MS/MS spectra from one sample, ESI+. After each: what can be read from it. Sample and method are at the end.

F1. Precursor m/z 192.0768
120.0556/1, 148.0505/1 "C7H6N3O+ (C2H4O lost)", 149.0583/4 "C7H7N3O+•", 164.0818/19 "C8H10N3O+ (CO lost)", 177.0531/2 "C8H7N3O2+•",
192.0766/100 "C9H10N3O2+ (precursor)"
Identity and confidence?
Likely formula C9H9N3O2 ([M+H]+, ion C9H10N3O2+). It comes off at 255 s.

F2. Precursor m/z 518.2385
109.0649/5 "C7H9O+", 133.0853/4 "C6H13O3+", 133.1010/4 "C10H13+", 135.0804/5 "C9H11O+", 151.0753/4 "C9H11O2+",
161.0963/4 "C11H13O+", 173.0959/4, 351.1963/5 "C23H27O3+", 379.1903/24 "C24H27O4+", 397.2011/100 "C24H29O5+",
465.1876/7, 483.2031/45, 500.2317/4, 501.2134/46
What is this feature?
Likely formula C27H32O9 ([M+NH4]+, ion C27H36NO9+). It comes off at 346 s.

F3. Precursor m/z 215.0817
85.0648/2, 123.0805/2, 133.1010/2, 137.0963/2, 151.0755/2,
151.1122/2, 154.0649/4 "C11H8N+ (CH3NO2 lost)", 155.0702/2, 165.0545/2, 169.0757/20 "C11H9N2+ (CH2O2 lost)",
171.0918/7 "C11H11N2+ (CO2 lost)", 179.1062/3, 197.0704/16 "C12H9N2O+ (H2O lost)", 215.0819/100 "C12H11N2O2+ (precursor)"
Identity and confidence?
Likely formula C12H10N2O2 ([M+H]+, ion C12H11N2O2+). It comes off at 273 s.

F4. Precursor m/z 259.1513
114.0914/3, 151.0726/34, 165.0883/100 "C6H9N6+ (C3H10O3 lost)", 195.0988/55 "C7H11N6O+ (C2H8O2 lost)", 197.1141/2,
227.1252/17 "C8H15N6O2+ (CH4O lost)", 241.0976/2
What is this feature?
Likely formula C9H18N6O3 ([M+H]+, ion C9H19N6O3+). Likely class: Triazines. It comes off at 184 s.
Ranked candidates for C9H18N6O3 [M+H]+: COCNc1nc(NCOC)nc(NCOC)n1 45%; COCNc1nc(N)nc(N(COC)COC)n1 24%; something else 31%

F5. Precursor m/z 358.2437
89.0598/70 "C4H9O2+", 103.0754/100 "C5H11O2+", 120.0809/10, 133.0859/54 "C6H13O3+", 140.0704/23,
147.1015/39 "C7H15O3+", 177.1124/17 "C8H17O4+", 277.1068/10, 295.1171/9, 323.1124/16,
340.1229/18, 341.1228/10, 341.2170/39 "C15H33O8+ (NH3 lost)", 358.2386/16
Annotation?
The ion is C15H36NO8+. It comes off at 241 s.

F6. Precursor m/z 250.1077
148.0754/15 "C9H10NO+", 162.0913/31 "C10H12NO+ (C3H4O3 lost)", 172.0752/12 "C11H10NO+ (C2H6O3 lost)", 174.0907/19 "C11H12NO+ (C2H4O3 lost)", 189.0783/10 "C11H11NO2+•",
190.0859/26 "C11H12NO2+ (C2H4O2 lost)", 200.0708/55 "C12H10NO2+ (CH6O2 lost)", 204.0743/11, 204.1018/66 "C12H14NO2+ (CH2O2 lost)", 215.0699/13 "C13H11O3+ (H2O + NH3 lost)",
218.0814/32 "C12H12NO3+ (CH4O lost)", 232.0968/93 "C13H14NO3+ (H2O lost)", 233.0814/14 "C13H13O4+ (NH3 lost)", 250.1080/100 "C13H16NO4+ (precursor)"
Which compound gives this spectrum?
The ion is C13H16NO4+. It comes off at 343 s.

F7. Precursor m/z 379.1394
181.0495/100 "C9H9O4+", 227.1073/16 "C15H15O2+", 269.1534/15, 273.1124/24 "C16H17O4+", 287.1283/16 "C17H19O4+ (C2H4O4 lost)",
297.1487/23, 301.1075/22 "C17H17O5+ (C2H6O3 lost)", 315.1234/20 "C18H19O5+ (CH2O2 + H2O lost)", 315.1594/25, 333.1335/51 "C18H21O6+ (CH2O2 lost)",
343.1543/28, 361.1272/27 "C19H21O7+ (H2O lost)", 361.1649/38, 379.1363/37 "C19H23O8+ (precursor)"
What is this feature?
The ion is C19H23O8+. It comes off at 316 s.

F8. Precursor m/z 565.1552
295.0604/56 "C17H11O5+", 307.0598/31 "C18H11O5+", 325.0703/80 "C18H13O6+", 337.0708/44 "C19H13O6+", 349.0700/56,
379.0811/100, 391.0818/70, 397.0911/28 "C21H17O8+", 409.0921/79, 427.1021/80 "C22H19O9+",
469.1125/28 "C24H21O10+ (C2H8O4 lost)", 481.1111/31, 511.1213/52, 529.1301/34
Identity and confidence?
Neutral formula C26H28O14 ([M+H]+); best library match Isoschaftoside, SMILES c1(O)c(C2OCC(O)C(O)C2O)c(O)c2c(=O)cc(-c3ccc(O)cc3)oc2c1C1OC(CO)C(O)C(O)C1O. Ambiguous: Schaftoside (O=c1cc(-c2ccc(O)cc2)oc2c(C3OCC(O)C(O)C3O)c(O)c(C3OC(CO)C(O)C(O)C3O)c(O)c12) fits too. Class: Phenylpropanoids and polyketides / Flavonoids. It comes off at 251 s.

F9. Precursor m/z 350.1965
131.0855/10 "C10H11+", 139.0754/57 "C8H11O2+", 149.0963/12 "C10H13O+", 203.1067/7 "C13H15O2+", 231.1384/13 "C15H19O2+",
269.1542/7 "C18H21O2+ (CH7NO3 lost)", 273.1486/65 "C17H21O3+ (C2H7NO2 lost)", 287.1648/10 "C18H23O3+ (CH5NO2 lost)", 297.1493/7 "C19H21O3+ (2 H2O + NH3 lost)", 315.1591/78 "C19H23O4+ (H2O + NH3 lost)",
315.1938/6, 332.1914/7, 333.1696/100 "C19H25O5+ (NH3 lost)", 350.1998/38 "C19H28NO5+ (precursor)"
Identity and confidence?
Likely formula C19H24O5 ([M+NH4]+, ion C19H28NO5+). It comes off at 428 s.

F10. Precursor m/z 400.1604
136.0618/19, 259.0965/20 "C15H15O4+", 273.1121/25 "C16H17O4+", 301.1070/24 "C17H17O5+ (CH9NO4 lost)", 301.1429/25,
319.1175/40 "C17H19O6+ (CH7NO3 lost)", 319.1541/24, 337.1282/45 "C17H21O7+ (CH5NO2 lost)", 347.1122/53 "C18H19O7+ (2 H2O + NH3 lost)", 347.1491/32,
365.1226/100 "C18H21O8+ (H2O + NH3 lost)", 365.1601/36, 382.1325/28, 383.1313/51
Which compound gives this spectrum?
Likely formula C18H22O9 ([M+NH4]+, ion C18H26NO9+). It comes off at 226 s.

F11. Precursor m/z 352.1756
93.0573/3 "C6H7N+•", 94.0652/5 "C6H8N+", 118.0650/3 "C8H8N+", 136.0757/12 "C8H10NO+", 137.0836/7 "C8H11NO+•",
138.0913/8 "C8H12NO+", 154.0863/2 "C8H12NO2+", 191.1066/2 "C12H15O2+", 254.1390/2 "C13H20NO4+ (C5H6O2 lost)", 317.1395/2,
334.1358/2, 334.1707/2, 335.1501/2, 352.1764/100 "C18H26NO6+ (precursor)"
Which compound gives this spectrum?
The ion is C18H26NO6+. It comes off at 279 s.
Ranked candidates for C18H25NO6 [M+H]+: Anacrotine, CC=C1CC(C)C(C)(O)C(=O)OCC2=CCN3CC(O)C(OC1=O)C23 18%; Madurensine, CC=C1CC(C)C(C)(O)C(=O)OCC2=CCN3CC(OC1=O)C(O)C23 5%; Senecionine N-oxide, CC=C1CC(C)C(C)(O)C(=O)OCC2=CC[N+]3([O-])CCC(OC1=O)C23 4%; something else 73%

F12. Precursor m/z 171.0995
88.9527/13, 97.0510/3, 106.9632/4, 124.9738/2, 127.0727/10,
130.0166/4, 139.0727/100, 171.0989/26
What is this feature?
Likely formula C5H10N6O ([M+H]+, ion C5H11N6O+). Likely class: Triazines. It comes off at 53 s.
Ranked candidates for C5H10N6O [M+H]+: 2-N-(methoxymethyl)-1,3,5-triazine-2,4,6-triamine, COCNc1nc(N)nc(N)n1 46%; something else 54%

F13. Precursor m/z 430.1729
130.1590/100, 243.1007/23, 303.1228/21 "C17H19O5+", 331.1176/38 "C18H19O6+ (CH9NO4 lost)", 335.1136/21,
349.0915/20 "C17H17O8+ (C2H11NO2 lost)", 349.1286/51 "C18H21O7+ (CH7NO3 lost)", 359.1115/23 "C19H19O7+ (H9NO3 lost)", 367.0996/33, 367.1414/28,
377.1232/60 "C19H21O8+ (2 H2O + NH3 lost)", 395.0945/29, 395.1366/88, 413.1483/34
What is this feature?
The ion is C19H28NO10+. It comes off at 192 s.

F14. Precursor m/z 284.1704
87.0441/3, 89.0597/100 "C4H9O2+", 107.0492/4, 114.0549/4, 133.0858/81 "C6H13O3+",
151.0966/6 "C6H15O4+", 177.1117/12 "C8H17O4+", 195.1220/5 "C8H19O5+ (C3H7NO2 lost)", 222.1236/4, 239.1490/96 "C10H23O6+ (CH3NO lost)",
266.1171/8, 266.1738/5, 267.1439/12 "C11H23O7+ (NH3 lost)", 269.1056/3
Best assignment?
Likely formula C11H22O7 ([M+NH4]+, ion C11H26NO7+). It comes off at 198 s.
Ranked candidates for C11H22O7 [M+NH4]+: O=COCCOCCOCCOCCOCCO (in silico) 21%; something else 79%

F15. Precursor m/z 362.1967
163.1119/25 "C11H15O+", 239.1433/21 "C17H19O+", 280.1338/69 "C18H18NO2+ (C2H10O3 lost)", 282.1494/25 "C18H20NO2+ (C2H8O3 lost)", 298.1447/41,
299.1646/21 "C19H23O3+ (CH5NO2 lost)", 316.1917/21, 326.1394/42, 327.1594/68 "C20H23O4+ (H2O + NH3 lost)", 344.1511/36,
344.1873/38, 345.1339/19, 345.1701/64 "C20H25O5+ (NH3 lost)", 362.1975/100 "C20H28NO5+ (precursor)"
What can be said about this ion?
The ion is C20H28NO5+. It comes off at 342 s.

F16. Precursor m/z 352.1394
109.0648/6 "C7H9O+", 147.0804/4 "C10H11O+", 260.1277/12 "C15H18NO3+ (C2H4O4 lost)", 270.1133/4 "C16H16NO3+ (CH6O4 lost)", 288.1245/16,
292.1176/4 "C15H18NO5+ (C2H4O2 lost)", 306.1331/10 "C16H20NO5+ (CH2O2 lost)", 316.1191/10, 317.1015/5 "C17H17O6+ (H2O + NH3 lost)", 334.1289/100 "C17H20NO6+ (H2O lost)",
334.1702/12, 335.1161/8, 335.1560/5, 352.1404/87 "C17H22NO7+ (precursor)"
Annotation?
The ion is C17H22NO7+. It comes off at 222 s.

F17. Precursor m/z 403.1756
161.0962/13 "C11H13O+", 173.0961/12 "C12H13O+", 187.0755/42 "C12H11O2+", 201.0910/33 "C13H13O2+", 229.0856/13 "C14H13O3+",
265.1226/12 "C18H17O2+", 293.1535/12 "C20H21O2+", 321.1481/12 "C21H21O3+ (CH6O4 lost)", 339.1593/17 "C21H23O4+ (CH2O2 + H2O lost)", 357.1354/11,
357.1710/15, 367.1550/24 "C22H23O5+ (2 H2O lost)", 385.1661/34, 403.1764/100 "C22H27O7+ (precursor)"
Which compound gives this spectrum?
The ion is C22H27O7+. It comes off at 339 s.

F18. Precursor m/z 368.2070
159.1167/26 "C12H15+", 259.1695/26 "C17H23O2+", 269.1533/22 "C18H21O2+ (CH9NO4 lost)", 273.1486/46 "C17H21O3+ (C2H9NO3 lost)", 287.1644/58 "C18H23O3+ (CH7NO3 lost)",
305.1387/24 "C17H21O5+ (C2H9NO lost)", 305.1749/57 "C18H25O4+ (CH5NO2 lost)", 315.1589/61 "C19H23O4+ (2 H2O + NH3 lost)", 315.1957/38, 333.1332/30,
333.1697/100 "C19H25O5+ (H2O + NH3 lost)", 333.2069/29, 351.1429/25, 351.1805/61 "C19H27O6+ (NH3 lost)"
What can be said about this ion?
Likely formula C19H26O6 ([M+NH4]+, ion C19H30NO6+). It comes off at 412 s.

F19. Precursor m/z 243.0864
123.0440/13 "C7H7O2+", 137.0596/16 "C8H9O2+", 140.0467/62 "C7H8O3+•", 155.0702/100 "C8H11O3+ (C3H4O3 lost)", 165.0546/23 "C9H9O3+ (C2H6O3 lost)",
179.0700/15 "C10H11O3+ (CH2O2 + H2O lost)", 181.0494/67 "C9H9O4+ (C2H6O2 lost)", 183.0289/11 "C8H7O5+ (C3H8O lost)", 193.0495/29 "C10H9O4+ (CH6O2 lost)", 195.0651/15 "C10H11O4+ (CH4O2 lost)",
197.0809/10 "C10H13O4+ (CH2O2 lost)", 207.0651/31 "C11H11O4+ (2 H2O lost)", 225.0759/23 "C11H13O5+ (H2O lost)", 243.0849/22 "C11H15O6+ (precursor)"
What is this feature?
Likely formula C11H14O6 ([M+H]+, ion C11H15O6+). Likely class: Organooxygen compounds. It comes off at 171 s.
Ranked candidates for C11H14O6 [M+H]+: 2,3-dihydroxy-1-(4-hydroxy-3,5-dimethoxyphenyl)propan-1-one, COc1cc(C(=O)C(O)CO)cc(OC)c1O 48%; methyl 2-hydroxy-2-(4-hydroxy-3,5-dimethoxyphenyl)acetate, COC(=O)C(O)c1cc(OC)c(O)c(OC)c1 4%; something else 48%

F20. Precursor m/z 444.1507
273.1115/16 "C16H17O4+", 275.0908/14 "C15H15O5+", 283.0965/14 "C17H15O4+", 317.1028/15 "C17H17O6+", 335.1128/18 "C17H19O7+",
345.0968/25 "C18H17O7+ (CH9NO4 lost)", 363.1082/35 "C18H19O8+ (CH7NO3 lost)", 373.0916/17 "C19H17O8+ (H9NO3 lost)", 373.1303/13, 381.1196/39,
391.0984/37, 391.1410/18, 409.1125/100 "C19H21O10+ (H2O + NH3 lost)", 427.1237/53 "C19H23O11+ (NH3 lost)"
What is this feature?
Likely formula C19H22O11 ([M+NH4]+, ion C19H26NO11+). It comes off at 143 s.

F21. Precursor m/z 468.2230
107.0857/22 "C8H11+", 327.1596/22 "C20H23O4+", 341.1747/21 "C21H25O4+", 369.1696/35 "C22H25O5+ (CH9NO4 lost)", 373.1660/25,
387.1806/53 "C22H27O6+ (CH7NO3 lost)", 397.1600/21, 405.1519/24, 405.1968/34, 415.1718/54,
415.2157/22, 433.1845/100 "C23H29O8+ (H2O + NH3 lost)", 451.2026/35, 468.2224/23 "C23H34NO9+ (precursor)"
Identity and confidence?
Likely formula C23H30O9 ([M+NH4]+, ion C23H34NO9+). It comes off at 391 s.

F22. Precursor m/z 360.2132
100.0394/4 "C4H6NO2+", 126.1278/6 "C8H16N+", 143.1542/3 "C8H19N2+", 154.0863/14 "C8H12NO2+", 172.0968/24 "C8H14NO3+",
189.1234/4 "C8H17N2O3+", 225.1592/2 "C12H21N2O2+", 243.1704/15 "C12H23N2O3+", 260.1972/7 "C12H26N3O3+", 263.1351/2,
316.1295/2, 342.1076/1, 342.2031/6 "C16H28N3O5+ (H2O lost)", 360.2133/100 "C16H30N3O6+ (precursor)"
Identity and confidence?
The ion is C16H30N3O6+. Likely class: Carboxylic acids and derivatives. It comes off at 64 s.

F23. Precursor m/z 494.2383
95.0856/28 "C7H11+", 107.0856/36 "C8H11+", 123.0805/32 "C8H11O+", 133.1012/29 "C10H13+", 145.1012/29 "C11H13+",
159.1170/29 "C12H15+", 161.0964/33 "C11H13O+", 191.1067/29 "C12H15O2+", 413.1966/69 "C24H29O6+ (CH7NO3 lost)", 431.1666/38,
431.2156/46 "C20H33NO9+•", 441.1848/66, 459.2001/100 "C25H31O8+ (H2O + NH3 lost)", 477.2194/63
Best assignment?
The ion is C25H36NO9+. It comes off at 409 s.

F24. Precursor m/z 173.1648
100.0756/5 "C5H10NO+ (C4H11N lost)", 117.1021/21 "C5H13N2O+ (C4H8 lost)", 122.0191/7, 130.1590/100 "C8H20N+ (HNCO lost)", 131.0855/2,
145.1011/2, 150.0141/13, 156.1383/15 "C9H18NO+ (NH3 lost)", 173.1648/97 "C9H21N2O+ (precursor)"
Which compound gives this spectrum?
Likely formula C9H20N2O ([M+H]+, ion C9H21N2O+). Likely class: Organic carbonic acids and derivatives. It comes off at 434 s.
Ranked candidates for C9H20N2O [M+H]+: 1,1-dibutylurea, CCCCN(CCCC)C(N)=O 46%; something else 54%

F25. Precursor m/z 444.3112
114.0914/5 "C6H12NO+", 121.0650/1 "C8H9O+", 126.1277/2 "C8H16N+", 161.0960/1 "C11H13O+", 265.1605/1,
283.1684/1 "C19H23O2+", 301.1797/1 "C19H25O3+", 349.1670/1, 381.1525/1, 391.1304/1,
408.2897/14 "C27H38NO2+ (2 H2O lost)", 409.1426/1, 426.3003/15 "C27H40NO3+ (H2O lost)", 444.3110/100 "C27H42NO4+ (precursor)"
Identity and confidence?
Likely formula C27H41NO4 ([M+H]+, ion C27H42NO4+). It comes off at 344 s.

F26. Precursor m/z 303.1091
95.0240/5 "C4H3N2O+", 96.0444/54 "C5H6NO+", 113.0346/100 "C4H5N2O2+", 114.0548/3, 208.0717/77 "C9H10N3O3+ (C5H5NO lost)",
285.0885/2
Identity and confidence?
Formula C14H14N4O4 ([M+H]+), rings plus double bonds: 10. No structure assigned. It comes off at 108 s.

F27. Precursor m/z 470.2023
123.0805/20 "C8H11O+", 301.1430/21 "C18H21O4+", 325.1439/25 "C20H21O4+", 329.1390/22 "C19H21O5+", 343.1540/26 "C20H23O5+",
347.1475/20, 371.1489/38 "C21H23O6+ (CH9NO4 lost)", 389.1603/57 "C21H25O7+ (CH7NO3 lost)", 399.1397/27, 407.1740/47,
417.1505/65, 417.1949/23, 435.1658/100 "C22H27O9+ (H2O + NH3 lost)", 453.1795/39
Identity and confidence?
Likely formula C22H28O10 ([M+NH4]+, ion C22H32NO10+). It comes off at 318 s.

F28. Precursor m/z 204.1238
84.0446/12 "C4H6NO+", 84.9598/31, 85.0285/100 "C4H5O2+", 102.9702/6, 114.0549/6 "C5H8NO2+ (C4H10O2 lost)",
126.0549/25 "C6H8NO2+ (C3H10O2 lost)", 138.0549/28 "C7H8NO2+ (C2H10O2 lost)", 144.0652/12 "C6H10NO3+ (C3H8O lost)", 144.1021/8 "C7H14NO2+ (C2H4O2 lost)", 145.0494/18 "C6H9O4+ (C3H9N lost)",
162.9717/11, 163.0022/13, 180.9835/18, 204.1248/48 "C9H18NO4+ (precursor)"
Annotation?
The ion is C9H18NO4+. It comes off at 54 s.

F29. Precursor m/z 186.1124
83.0856/9 "C6H11+", 126.0548/3, 126.0913/100 "C7H12NO+ (C2H4O2 lost)", 130.0862/2, 140.1064/4,
140.1434/6, 168.1018/2, 186.1119/55 "C9H16NO3+ (precursor)"
What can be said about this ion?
The ion is C9H16NO3+. It comes off at 261 s.

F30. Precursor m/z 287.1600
95.0491/11 "C6H7O+", 112.0757/7 "C6H10NO+", 113.0596/41 "C6H9O2+", 115.0865/100 "C5H11N2O+", 116.0705/20 "C5H10NO2+",
139.0864/12 "C7H11N2O+", 157.0971/35 "C7H13N2O2+", 158.0813/22 "C7H12NO3+", 175.1077/48 "C7H15N2O3+", 203.1502/5,
243.1111/8, 269.0930/12, 269.1513/11, 272.1160/6
What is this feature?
Likely formula C13H22N2O5 ([M+H]+, ion C13H23N2O5+). Likely class: Carboxylic acids and derivatives. It comes off at 173 s.
Ranked candidates for C13H22N2O5 [M+H]+: CC(=O)NC(CCCNC(=O)C=C(C)CCO)C(=O)O (in silico) 16%; CC(=O)CCCC(=O)NCCCC(NC(C)=O)C(=O)O (in silico) 3%; something else 81%

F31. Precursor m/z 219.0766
105.0698/1, 120.0811/2 "C8H10N+ (C3HNO3 lost)", 123.0803/3 "C8H11O+ (C3N2O2 lost)", 131.0854/2 "C10H11+ (CN2O3 lost)", 145.1011/2,
147.0552/42 "C8H7N2O+ (C3H4O2 lost)", 151.0753/6 "C9H11O2+ (C2N2O lost)", 160.0757/11 "C10H10NO+ (CHNO2 lost)", 173.0952/2, 177.0663/2 "C9H9N2O2+ (C2H2O lost)",
191.1179/10, 201.0537/2, 201.0670/2, 219.0768/100 "C11H11N2O3+ (precursor)"
Identity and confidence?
Likely formula C11H10N2O3 ([M+H]+, ion C11H11N2O3+). It comes off at 257 s.
Ranked candidates for C11H10N2O3 [M+H]+: O=C(O)CCn1cnc2ccccc2c1=O 10%; something else 90%

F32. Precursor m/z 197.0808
95.0491/4 "C6H7O+", 107.0855/16 "C8H11+ (C2H2O4 lost)", 119.0855/6 "C9H11+ (CH2O4 lost)", 123.0440/8 "C7H7O2+ (C3H6O2 lost)", 133.1011/12,
135.1167/4, 140.0467/53 "C7H8O3+•", 151.0755/10 "C9H11O2+ (CH2O2 lost)", 151.1118/7, 155.0702/100 "C8H11O3+ (C2H2O lost)",
161.0961/7, 167.1067/7, 179.1066/21, 197.0816/23 "C10H13O4+ (precursor)"
What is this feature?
Likely formula C10H12O4 ([M+H]+, ion C10H13O4+). It comes off at 290 s.
Ranked candidates for C10H12O4 [M+H]+: 3',5'-Dimethoxy-4'-hydroxyacetophenone, COc1cc(C(C)=O)cc(OC)c1O 15%; 1-(3-hydroxy-4,5-dimethoxyphenyl)ethanone, COc1cc(C(C)=O)cc(O)c1OC 4%; something else 81%

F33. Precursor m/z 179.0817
107.0604/2 "C6H7N2+ (C3H4O2 lost)", 119.0492/2 "C8H7O+ (CH4N2O lost)", 121.0649/2 "C8H9O+ (CH2N2O lost)", 133.0647/2, 133.0756/2 "C8H9N2+ (CH2O2 lost)",
133.1013/3, 134.0598/2 "C8H8NO+ (CH3NO lost)", 137.0710/2 "C7H9N2O+ (C2H2O lost)", 147.0444/3, 161.0707/5 "C9H9N2O+ (H2O lost)",
161.0812/2, 161.0961/3, 162.0550/15 "C9H8NO2+ (NH3 lost)", 179.0814/100 "C9H11N2O2+ (precursor)"
What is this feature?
The ion is C9H11N2O2+. It comes off at 60 s.

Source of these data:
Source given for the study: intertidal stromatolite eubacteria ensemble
MS platform: Q Exactive
Method: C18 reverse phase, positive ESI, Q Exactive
Setting: stromatolite barrage pool
Site: S4
Extract: methanol (100%)
Material: pool water (dissolved organic matter)
Project: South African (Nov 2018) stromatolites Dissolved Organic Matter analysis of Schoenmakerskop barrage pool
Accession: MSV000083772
